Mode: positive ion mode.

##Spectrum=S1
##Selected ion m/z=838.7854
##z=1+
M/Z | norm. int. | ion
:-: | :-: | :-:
59.0617 | 1 | 
88.1126 | 17 | 
495.4419 | 1 | C31H59O4+
522.4672 | 1 | 
524.4829 | 1 | 
550.4985 | 1 | 
551.4997 | 2 | C35H67O4+
578.5331 | 1 | 
579.5330 | 4 | C37H71O4+
596.4870 | 1 | 
653.5645 | 1 | 
773.5420 | 1 | 
778.7128 | 1 | 
838.7797 | 100 | C52H104NO6+ (precursor)
//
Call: Ion formula C52H104NO6+; adduct and structure open. Estimated probability 0.99. RT = 606 s

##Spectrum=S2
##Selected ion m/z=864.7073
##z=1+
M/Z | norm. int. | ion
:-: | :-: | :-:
465.3655 | 4 | 
467.3790 | 4 | 
493.4101 | 4 | 
519.4414 | 23 | C33H59O4+
543.4319 | 4 | 
547.4742 | 14 | 
549.4901 | 61 | 
551.5001 | 20 | C35H67O4+
563.4783 | 5 | C39H63O2+
565.4814 | 42 | C35H65O5+
567.4357 | 5 | 
573.4938 | 17 | 
575.4947 | 8 | 
577.5189 | 41 | C37H69O4+
591.5001 | 100 | 
593.5101 | 9 | C37H69O5+
601.5179 | 9 | C39H69O4+
603.5345 | 12 | C39H71O4+
619.5248 | 9 | 
795.6380 | 6 | 
829.7297 | 13 | 
847.7371 | 52 | 
//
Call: Ion formula C55H94NO6+; adduct and structure open. Likely class: Glycerolipids. Estimated probability 0.98. RT = 577 s

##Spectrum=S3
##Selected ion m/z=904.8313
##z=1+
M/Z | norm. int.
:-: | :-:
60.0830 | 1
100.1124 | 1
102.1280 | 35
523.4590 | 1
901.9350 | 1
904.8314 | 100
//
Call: Ion formula C57H110NO6+; adduct and structure open. Estimated probability 0.94. RT = 610 s

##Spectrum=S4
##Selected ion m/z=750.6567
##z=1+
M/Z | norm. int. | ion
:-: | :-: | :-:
88.1122 | 4 | 
451.3757 | 3 | C28H51O4+
451.3977 | 2 | 
477.3966 | 8 | 
479.3836 | 2 | 
479.4098 | 5 | C30H55O4+
491.4088 | 4 | C31H55O4+
493.4218 | 7 | C31H57O4+
505.4171 | 2 | 
507.4483 | 3 | 
509.4444 | 5 | 
521.4576 | 11 | C33H61O4+
521.4990 | 2 | 
533.4543 | 4 | C34H61O4+
535.4712 | 6 | C34H63O4+
549.4871 | 19 | C35H65O4+
563.5071 | 8 | 
577.5173 | 3 | C37H69O4+ (C9H19NO2 lost)
732.7168 | 2 | 
743.6122 | 2 | 
743.6554 | 2 | 
750.6573 | 100 | C46H88NO6+ (precursor)
//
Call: Ion formula C46H88NO6+; adduct and structure open. Likely class: Glycerolipids. Estimated probability 0.97. RT = 571 s

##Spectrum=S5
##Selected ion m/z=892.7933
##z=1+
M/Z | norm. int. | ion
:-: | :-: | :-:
339.2949 | 2 | 
575.3793 | 2 | 
575.5037 | 39 | C37H67O4+
576.5109 | 4 | 
577.5176 | 23 | C37H69O4+
579.5265 | 2 | 
591.4968 | 2 | 
592.5004 | 3 | 
593.5101 | 8 | C37H69O5+
594.5212 | 2 | 
595.5229 | 2 | 
601.5177 | 15 | 
603.5315 | 52 | C39H71O4+
605.5466 | 2 | 
617.5190 | 1 | 
618.5184 | 5 | 
619.5204 | 11 | C38H69NO5+•
827.6563 | 3 | 
839.7537 | 2 | 
857.7597 | 38 | C55H101O6+ (H2O + NH3 lost)
875.7615 | 12 | 
892.7903 | 100 | C55H106NO7+ (precursor)
//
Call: Ion formula C55H106NO7+; adduct and structure open. Likely class: Glycerolipids. Estimated probability 0.99. RT = 572 s

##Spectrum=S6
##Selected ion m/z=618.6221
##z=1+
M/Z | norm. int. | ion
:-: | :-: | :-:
238.2533 | 1 | 
250.2524 | 10 | C17H32N+
252.2645 | 3 | 
264.2676 | 28 | C18H34N+
268.2661 | 1 | 
282.2784 | 5 | C18H36NO+
354.3700 | 1 | 
559.1689 | 1 | 
588.6104 | 2 | C40H78NO+ (CH2O lost)
600.6060 | 8 | C41H78NO+ (H2O lost)
600.6328 | 1 | 
618.6172 | 100 | C41H80NO2+ (precursor)
//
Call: Likely formula C41H81NO3 ([M+H-H2O]+, ion C41H80NO2+). Likely class: Sphingolipids. Estimated probability 0.99. RT = 524 s

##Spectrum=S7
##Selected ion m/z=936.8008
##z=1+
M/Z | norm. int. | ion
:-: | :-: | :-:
102.1287 | 2 | 
103.1315 | 1 | 
311.2385 | 1 | 
339.2956 | 1 | 
571.4802 | 1 | 
589.5142 | 7 | 
591.5317 | 13 | C38H71O4+
615.5445 | 2 | 
617.5389 | 1 | 
623.4966 | 2 | 
637.5214 | 5 | C42H69O4+
639.5278 | 1 | 
649.5160 | 4 | C43H69O4+
649.5552 | 1 | 
651.5309 | 3 | C43H71O4+
663.5383 | 1 | 
853.7158 | 1 | 
853.7372 | 1 | 
854.7327 | 34 | C58H96NO3+ (C2H10O3 lost)
919.7256 | 1 | 
919.7726 | 6 | C60H103O6+ (NH3 lost)
936.7977 | 100 | C60H106NO6+ (precursor)
//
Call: Ion formula C60H106NO6+; adduct and structure open. Likely class: Glycerolipids. Estimated probability 0.99. RT = 623 s

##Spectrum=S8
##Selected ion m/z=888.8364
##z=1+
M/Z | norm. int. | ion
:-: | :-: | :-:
537.5190 | 5 | 
559.5086 | 1 | 
561.5282 | 2 | 
563.5281 | 1 | 
565.5542 | 19 | C37H73O3+
587.5376 | 10 | C39H71O3+
589.5513 | 42 | C39H73O3+
589.6677 | 1 | 
591.5690 | 44 | C39H75O3+
593.5837 | 5 | C39H77O3+
601.5165 | 16 | 
603.5366 | 8 | C39H71O4+
603.5745 | 1 | 
605.5489 | 1 | 
615.5678 | 34 | C41H75O3+
617.5800 | 1 | 
629.5543 | 4 | 
631.5622 | 2 | C41H75O4+
853.7933 | 2 | 
871.8107 | 21 | C57H107O5+ (NH3 lost)
885.7888 | 1 | 
888.8350 | 100 | C57H110NO5+ (precursor)
//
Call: Ion formula probably C57H110NO5+. RT = 665 s

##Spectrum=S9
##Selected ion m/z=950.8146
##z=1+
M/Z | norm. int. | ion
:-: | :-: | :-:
295.2419 | 1 | 
313.2539 | 2 | C22H33O+
339.2902 | 1 | C21H39O3+
575.5005 | 1 | 
577.5185 | 3 | C37H69O4+
601.5214 | 2 | 
603.5370 | 15 | 
625.5208 | 1 | 
627.5363 | 1 | C41H71O4+
629.5496 | 2 | C41H73O4+
649.5190 | 6 | C43H69O4+
651.5334 | 19 | C43H71O4+
653.5508 | 7 | C43H73O4+
677.5530 | 3 | C45H73O4+
915.7764 | 1 | 
933.7930 | 14 | C61H105O6+ (NH3 lost)
947.7744 | 1 | 
950.8187 | 100 | C61H108NO6+ (precursor)
//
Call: Ion formula C61H108NO6+; adduct and structure open. Likely class: Glycerolipids. Estimated probability 1.00. RT = 628 s

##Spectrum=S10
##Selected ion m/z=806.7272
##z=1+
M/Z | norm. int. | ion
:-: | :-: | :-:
88.1125 | 18 | 
343.2545 | 11 | 
416.2712 | 3 | 
422.3235 | 4 | C25H44NO4+
495.4373 | 5 | C31H59O4+
521.4573 | 3 | 
547.4571 | 7 | 
549.4833 | 26 | 
575.5064 | 100 | C37H67O4+
577.4860 | 3 | 
577.5252 | 14 | 
601.5198 | 3 | 
603.5310 | 3 | 
680.6230 | 11 | 
702.5920 | 19 | 
702.6149 | 25 | C45H82O5+•
746.5568 | 3 | 
746.6030 | 3 | 
771.6575 | 8 | 
789.6374 | 4 | 
789.6671 | 4 | 
789.7112 | 3 | 
//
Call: Ion formula C50H96NO6+; adduct and structure open. Likely class: Glycerolipids. Estimated probability 0.98. RT = 559 s

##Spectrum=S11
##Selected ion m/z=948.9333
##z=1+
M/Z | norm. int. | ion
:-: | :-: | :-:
563.5379 | 19 | C37H71O3+
577.5156 | 11 | 
591.5637 | 2 | 
647.6333 | 3 | 
649.6465 | 47 | C43H85O3+
661.6093 | 1 | 
663.6262 | 7 | C43H83O4+
675.6631 | 100 | C45H87O3+
677.6808 | 4 | 
931.9034 | 13 | C61H119O5+ (NH3 lost)
948.9290 | 75 | C61H122NO5+ (precursor)
//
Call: Ion formula probably C61H122NO5+. RT = 732 s

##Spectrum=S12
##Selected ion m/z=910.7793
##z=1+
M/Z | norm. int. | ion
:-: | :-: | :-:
203.1775 | 1 | 
287.2382 | 1 | C20H31O+
313.2521 | 1 | C22H33O+
339.2902 | 1 | C21H39O3+
561.4894 | 1 | C36H65O4+
563.5010 | 8 | C36H67O4+
577.5156 | 1 | C37H69O4+
587.4988 | 1 | 
589.5151 | 12 | C38H69O4+
591.5395 | 1 | 
597.4855 | 1 | C39H65O4+
601.5164 | 1 | C39H69O4+
611.5014 | 5 | C40H67O4+
613.5211 | 3 | C40H69O4+
623.4994 | 3 | C41H67O4+
625.5187 | 5 | C41H69O4+
637.5165 | 5 | C42H69O4+
639.5330 | 1 | C42H71O4+
651.5342 | 4 | C43H71O4+
893.7566 | 10 | C58H101O6+ (NH3 lost)
903.7377 | 1 | 
910.7852 | 100 | C58H104NO6+ (precursor)
//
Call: Likely formula C58H100O6 ([M+NH4]+, ion C58H104NO6+). Estimated probability 0.99. RT = 617 s

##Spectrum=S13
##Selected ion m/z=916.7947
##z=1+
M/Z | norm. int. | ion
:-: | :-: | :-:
261.2304 | 1 | 
493.3875 | 3 | C30H53O5+
575.5058 | 2 | C37H67O4+
577.5142 | 5 | 
597.5068 | 2 | C36H69O6+
599.4963 | 3 | 
601.5190 | 5 | C39H69O4+
603.5068 | 3 | 
603.5361 | 21 | C39H71O4+
605.5559 | 3 | 
615.4850 | 2 | 
615.5039 | 2 | 
617.5046 | 29 | C38H67NO5+•
619.4222 | 2 | 
619.5346 | 2 | 
643.5316 | 2 | C41H71O5+
649.5197 | 2 | 
671.4957 | 1 | 
771.6328 | 1 | 
881.7427 | 2 | 
899.7742 | 10 | C57H103O7+ (NH3 lost)
916.7905 | 100 | C57H106NO7+ (precursor)
//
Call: Ion formula C57H106NO7+; adduct and structure open. Likely class: Glycerolipids. Estimated probability 0.99. RT = 590 s

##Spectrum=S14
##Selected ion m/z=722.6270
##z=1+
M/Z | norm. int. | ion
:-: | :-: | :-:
59.0636 | 2 | 
265.2507 | 2 | C18H33O+
421.3259 | 3 | 
423.3474 | 28 | C26H47O4+
425.3648 | 9 | C26H49O4+
435.3482 | 3 | C27H47O4+
449.3629 | 6 | C28H49O4+
451.3716 | 3 | 
463.3777 | 5 | C29H51O4+
477.3862 | 2 | 
493.4338 | 3 | 
507.4373 | 3 | C32H59O4+
521.4579 | 3 | C33H61O4+
535.4765 | 2 | 
561.4841 | 5 | C36H65O4+ (C8H19NO2 lost)
575.5110 | 3 | 
589.5258 | 2 | 
603.5348 | 24 | C39H71O4+ (C5H13NO2 lost)
607.5594 | 3 | 
607.5881 | 3 | 
705.5197 | 3 | 
722.6284 | 100 | C44H84NO6+ (precursor)
//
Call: triacylglycerol; TG 41:2; C44H80O6; [M+NH4]+. RT = 548 s

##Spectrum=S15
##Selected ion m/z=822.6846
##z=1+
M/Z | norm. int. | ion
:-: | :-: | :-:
185.1224 | 1 | 
491.3806 | 1 | 
497.3768 | 1 | 
503.3964 | 1 | 
505.4143 | 1 | 
521.3828 | 25 | C31H53O6+
522.4388 | 3 | C28H60NO7+
523.3986 | 25 | C31H55O6+
525.4127 | 13 | C31H57O6+
525.4673 | 1 | 
537.4091 | 1 | 
549.4048 | 1 | 
577.5161 | 1 | 
603.5336 | 27 | C39H71O4+
603.5826 | 2 | 
605.5451 | 2 | 
745.6061 | 1 | 
773.6281 | 7 | C48H85O7+ (CH7NO lost)
787.6489 | 1 | 
787.6880 | 4 | 
805.6857 | 4 | 
822.6851 | 100 | C49H92NO8+ (precursor)
//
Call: Likely formula C49H88O8 ([M+NH4]+, ion C49H92NO8+). Likely class: Glycerolipids. Estimated probability 0.90. RT = 526 s

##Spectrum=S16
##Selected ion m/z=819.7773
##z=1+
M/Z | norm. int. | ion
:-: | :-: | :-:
85.1033 | 1 | 
535.4988 | 1 | 
537.5213 | 36 | C35H69O3+
549.4726 | 2 | 
549.4924 | 2 | 
551.5054 | 4 | C35H67O4+
563.5371 | 100 | C37H71O3+
565.5551 | 10 | C37H73O3+
577.5184 | 11 | C37H69O4+
591.5712 | 8 | C39H75O3+
815.7513 | 1 | 
819.7776 | 46 | C53H103O5+ (precursor)
//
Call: Likely formula C53H102O5 ([M+H]+, ion C53H103O5+). Likely class: Glycerolipids. Estimated probability 0.98. RT = 660 s

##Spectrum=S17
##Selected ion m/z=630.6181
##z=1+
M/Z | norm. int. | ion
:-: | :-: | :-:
100.1143 | 1 | 
252.2728 | 2 | 
264.2687 | 20 | C18H34N+
282.2792 | 4 | C18H36NO+
366.3745 | 1 | C24H48NO+
412.3394 | 1 | 
595.5649 | 2 | 
600.6041 | 2 | C41H78NO+ (CH2O lost)
612.6037 | 9 | C42H78NO+ (H2O lost)
630.6198 | 100 | C42H80NO2+ (precursor)
//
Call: Ion formula C42H80NO2+; adduct and structure open. Estimated probability 1.00. RT = 512 s

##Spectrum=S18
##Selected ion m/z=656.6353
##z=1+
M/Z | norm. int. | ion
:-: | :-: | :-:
135.1181 | 1 | 
147.1161 | 1 | 
149.1324 | 1 | 
161.1314 | 3 | 
163.1436 | 1 | 
175.1472 | 1 | 
179.1802 | 1 | 
203.1737 | 2 | 
215.1755 | 1 | 
233.2214 | 3 | 
243.2086 | 3 | 
247.2446 | 2 | 
257.2309 | 2 | 
287.2669 | 2 | 
309.0476 | 3 | 
369.3511 | 100 | C27H45+
411.3495 | 1 | 
439.3778 | 3 | 
591.3581 | 1 | 
591.3815 | 3 | 
621.4368 | 3 | 
656.6302 | 14 | C44H82NO2+ (precursor)
//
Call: CE 17:0, C44H78O2, [M+NH4]+; cholesteryl ester by its class-specific fragments. RT = 675 s

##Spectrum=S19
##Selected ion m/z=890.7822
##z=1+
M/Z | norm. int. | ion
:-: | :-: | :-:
451.3769 | 1 | 
491.3756 | 1 | 
545.4576 | 5 | 
569.4546 | 1 | 
573.4828 | 2 | 
575.5032 | 18 | C37H67O4+
577.5187 | 9 | 
589.4830 | 2 | 
591.4959 | 19 | C37H67O5+
593.5154 | 5 | 
595.4630 | 1 | 
599.4998 | 4 | 
601.5045 | 1 | 
601.5323 | 1 | 
603.5342 | 5 | C39H71O4+
617.5114 | 25 | C39H69O5+
619.4713 | 1 | 
619.5233 | 3 | 
645.4853 | 1 | 
855.7429 | 5 | C55H99O6+ (H2O + NH3 lost)
873.7513 | 16 | C55H101O7+ (NH3 lost)
890.7727 | 100 | C55H104NO7+ (precursor)
//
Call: Level 3: C55H100O7 | [M+NH4]+ | TG 52:3;O or isomer. Only the total of carbons and double bonds is known. (triacylglycerol). RT = 579 s

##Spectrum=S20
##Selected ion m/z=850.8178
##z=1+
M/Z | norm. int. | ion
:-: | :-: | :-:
537.5268 | 3 | 
549.5207 | 3 | 
551.5367 | 48 | C36H71O3+
563.5347 | 17 | 
565.5442 | 9 | 
577.5517 | 100 | C38H73O3+
579.5577 | 3 | 
591.5640 | 16 | 
605.5808 | 1 | 
833.7918 | 15 | C54H105O5+ (NH3 lost)
850.8152 | 66 | C54H108NO5+ (precursor)
//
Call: Ion formula probably C54H108NO5+. RT = 664 s

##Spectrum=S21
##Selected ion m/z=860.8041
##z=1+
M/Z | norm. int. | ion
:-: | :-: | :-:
240.2691 | 3 | 
266.2783 | 1 | 
268.2985 | 3 | 
561.5076 | 1 | 
575.5017 | 86 | C37H67O4+
577.5149 | 31 | C37H69O4+
579.5339 | 3 | 
587.5380 | 3 | 
589.5490 | 1 | 
603.5324 | 100 | C39H71O4+
841.7742 | 1 | 
843.7924 | 3 | 
860.8005 | 93 | C55H106NO5+ (precursor)
//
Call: Likely formula C55H102O5 ([M+NH4]+, ion C55H106NO5+). Likely class: Glycerolipids. Estimated probability 0.97. RT = 660 s

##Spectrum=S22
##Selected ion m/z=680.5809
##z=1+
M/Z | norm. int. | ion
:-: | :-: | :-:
239.2345 | 1 | 
245.2213 | 1 | 
263.2367 | 3 | C18H31O+
381.2969 | 3 | 
383.3131 | 28 | C23H43O4+
407.3135 | 44 | C25H43O4+
409.3316 | 4 | C25H45O4+
493.4204 | 1 | 
495.2682 | 2 | 
547.4739 | 1 | 
551.3231 | 2 | 
575.5022 | 42 | C37H67O4+ (C4H11NO2 lost)
603.5351 | 1 | 
607.3676 | 1 | 
607.3915 | 3 | 
663.4514 | 9 | 
663.5470 | 1 | 
680.5804 | 100 | C41H78NO6+ (precursor)
//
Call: Likely formula C41H74O6 ([M+NH4]+, ion C41H78NO6+). Estimated probability 1.00. RT = 513 s

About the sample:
Sample origin: Homo sapiens
Study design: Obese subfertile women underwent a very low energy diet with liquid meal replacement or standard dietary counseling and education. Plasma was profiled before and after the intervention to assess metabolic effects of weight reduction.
Sample metadata: material: plasma
Study: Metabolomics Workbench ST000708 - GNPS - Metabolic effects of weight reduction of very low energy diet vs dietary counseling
